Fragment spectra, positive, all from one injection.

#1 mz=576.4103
89.0618: 13 <C4H9O2+>
121.0637: 8 <C8H9O+>
133.0869: 34 <C6H13O3+>
147.0796: 7 <C10H11O+>
165.0915: 17 <C10H13O2+>
167.1105: 5
175.0994: 6
177.1153: 17
191.1049: 6
209.1172: 7 <C12H17O3+>
221.1440: 16
233.1891: 22 <C16H25O+>
235.1445: 5
255.1688: 4
275.1985: 6
277.2150: 58 <C18H29O2+>
279.1632: 4
309.1848: 6 <C21H25O2+>
315.2103: 10 <C24H27+>
321.2449: 28
323.1949: 4
359.2167: 6
403.2504: 11
447.2663: 50 <C22H39O9+>
559.3805: 100 <C30H55O9+ (NH3 lost)>
576.4020: 37
Result: Ion C30H58NO9+, likely [M+NH4]+ of C30H54O9; structure open. Class: Benzene and substituted derivatives. RT = 1293 s.
Possible structures for C30H54O9 [M+NH4]+ (probability): Anapoe-X-114, CC(C)(C)CC(C)(C)c1ccc(OCCOCCOCCOCCOCCOCCOCCOCCO)cc1: 0.49 | not listed: 0.51

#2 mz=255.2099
131.0877: 6 <C10H11+>
149.1294: 4
173.1333: 100 <C13H17+ (C6H10 lost)>
185.1327: 19 <C14H17+ (C5H10 lost)>
255.2121: 27 <C19H27+ precursor>
Result: The ion is C19H27+. RT = 1324 s.
Possible structures (probability): C=C1CCCC2(C)c3ccc(C(C)C)cc3CCC12 as [M+H]+: 0.30 | 18-Norabieta-8,11,13-trien-4-ol, CC(C)c1ccc2c(c1)CCC1C(C)(O)CCCC21C as [M+H-H2O]+: 0.28 | C=C1CCC(C)C2c3ccc(C(C)C)cc3CCC12 as [M+H]+: 0.06 | CC1=CCC2(C)c3ccc(C(C)C)cc3CCC2C1 as [M+H]+: 0.05 | not listed: 0.31

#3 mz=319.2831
57.0724: 21
71.0867: 10 <C5H11+>
85.1021: 19 <C6H13+>
89.0622: 26
99.1203: 10
113.1287: 10
133.0860: 20
151.0972: 100 <C6H15O4+>
175.1097: 5
195.0708: 7
197.0855: 5
197.1043: 7
203.0592: 7
217.1339: 6
219.1604: 8 <C11H23O4+>
233.1579: 10
255.2155: 12
261.1839: 6
283.2366: 9
287.2110: 4
301.2105: 19
301.2257: 9
301.2536: 4
319.2842: 68 <C18H39O4+ precursor>
Result: Ion C18H39O4+, likely [M+H]+ of C18H38O4; structure open. RT = 1294 s.
Possible structures for C18H38O4 [M+H]+ (probability): Triethylene Glycol Monododecyl Ether, CCCCCCCCCCCCOCCOCCOCCO: 0.42 | 2-[2-[2-(2-methylundecoxy)ethoxy]ethoxy]ethanol, CCCCCCCCCC(C)COCCOCCOCCO: 0.04 | 2-[2-[2-(2-butyloctoxy)ethoxy]ethoxy]ethanol, CCCCCCC(CCCC)COCCOCCOCCO: 0.04 | 2-[2-[2-(7-methylundecoxy)ethoxy]ethoxy]ethanol, CCCCC(C)CCCCCCOCCOCCOCCO: 0.04 | 2-[2-[2-(3-methylundecoxy)ethoxy]ethoxy]ethanol, CCCCCCCCC(C)CCOCCOCCOCCO: 0.03 | not listed: 0.43

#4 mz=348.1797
99.0455: 79 <C5H7O2+>
121.0640: 6 <C8H9O+>
193.0869: 61 <C11H13O3+>
237.1129: 100 <C13H17O4+>
330.1091: 11
331.1531: 97 <C19H23O5+ (NH3 lost)>
Result: Ion C19H26NO5+, likely [M+NH4]+ of C19H22O5; structure open. RT = 1293 s.
Possible structures for C19H22O5 [M+NH4]+ (probability): O=C(CCOCCOc1ccccc1)OCCOc1ccccc1 (in silico): 0.19 | not listed: 0.81

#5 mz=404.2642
113.0595: 46 <C6H9O2+>
141.0905: 100 <C8H13O2+>
199.1343: 8 <C11H19O3+>
257.1718: 6
387.2476: 10
404.2676: 13 <C20H38NO7+ precursor>
Result: Ion C20H38NO7+, likely [M+NH4]+ of C20H34O7; structure open. RT = 1302 s.
Possible structures for C20H34O7 [M+NH4]+ (probability): C=CC(=O)OC(C)COC(C)COC(C)COC(C)CC(C)OC(=O)C=C (in silico): 0.13 | not listed: 0.87

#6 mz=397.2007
119.0861: 100 <C9H11+>
133.0635: 10
135.0806: 13 <C9H11O+>
157.0975: 4
159.1187: 8 <C12H15+>
165.0868: 7
199.1078: 7
263.1252: 11
271.1609: 5
309.2025: 22
351.1353: 22
Result: The ion is C24H29O5+. This ion alone may not settle the call. RT = 1354 s

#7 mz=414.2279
119.0852: 100 <C9H11+>
135.0819: 11 <C9H11O+>
159.1228: 15
189.1297: 6 <C13H17O+>
247.1303: 6
263.1442: 7 <C19H19O+>
263.1558: 7
397.1926: 8
397.2255: 8
Result: The ion is C24H32NO5+. RT = 1357 s

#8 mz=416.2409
111.0427: 6
119.0855: 100 <C9H11+>
129.0540: 9 <C6H9O3+>
131.0689: 20
135.0807: 24 <C9H11O+>
207.0945: 19
265.1478: 53
279.1251: 6 <C15H19O5+>
326.1139: 4
328.1732: 8 <C23H22NO+ (CH12O4 lost)>
331.1909: 4 <C20H27O4+ (C4H7NO lost)>
370.1397: 9
399.2141: 76 <C24H31O5+ (NH3 lost)>
399.2615: 16
416.2470: 18 <C24H34NO5+ precursor>
Result: The ion is C24H34NO5+. RT = 1306 s

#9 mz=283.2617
57.0723: 7
71.0879: 9
83.0870: 9 <C6H11+>
85.1018: 7 <C6H13+>
95.0861: 7 <C7H11+>
111.1169: 8 <C8H15+>
121.0997: 10
125.0957: 7 <C8H13O+>
135.1190: 13 <C10H15+>
139.1112: 8 <C9H15O+>
149.1319: 18 <C11H17+>
151.1473: 6 <C11H19+>
153.1282: 13 <C10H17O+>
163.1486: 18
167.1457: 10 <C11H19O+>
177.1623: 11
181.1543: 6
185.1512: 6
191.1780: 12
195.1714: 7
199.1706: 7 <C12H23O2+ (C6H12 lost)>
209.1856: 6
213.1888: 10
223.2027: 7
227.1998: 7 <C14H27O2+ (C4H8 lost)>
247.2427: 89 <C18H31+ (2 H2O lost)>
265.2533: 100 <C18H33O+ (H2O lost)>
283.2635: 57 <C18H35O2+ precursor>
Result: The ion is C18H35O2+. RT = 1480 s

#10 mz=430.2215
119.0851: 100 <C9H11+>
133.0646: 4 <C9H9O+>
135.0806: 15 <C9H11O+>
216.1230: 9 <C10H18NO4+>
279.1269: 25
311.2926: 25
342.0283: 23
385.2012: 14 <C23H29O5+ (CH3NO lost)>
412.2679: 8
412.3427: 8
413.1855: 15
413.2036: 33
Result: The ion is C24H32NO6+. This ion alone may not settle the call. RT = 1269 s

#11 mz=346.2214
55.0185: 5 <C3H3O+>
113.0595: 100 <C6H9O2+>
141.0921: 82 <C8H13O2+>
199.1300: 15
329.2014: 6 <C17H29O6+ (NH3 lost)>
Result: Ion C17H32NO6+, likely [M+NH4]+ of C17H28O6; structure open. RT = 1259 s

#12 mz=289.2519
191.1793: 100 <C14H23+ (C6H10O lost)>
271.2394: 6
289.2544: 47 <C20H33O+ precursor>
Result: The ion is C20H33O+. RT = 1363 s

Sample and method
Mass spectrometer: TripleTOF 5600
Sample metadata: material: culture medium; method: TripleTOF 5600+ positive, Phenyl-Hexyl nanoLC; treatment: 1 M NaCl (optimal); run type: medium control
Dataset: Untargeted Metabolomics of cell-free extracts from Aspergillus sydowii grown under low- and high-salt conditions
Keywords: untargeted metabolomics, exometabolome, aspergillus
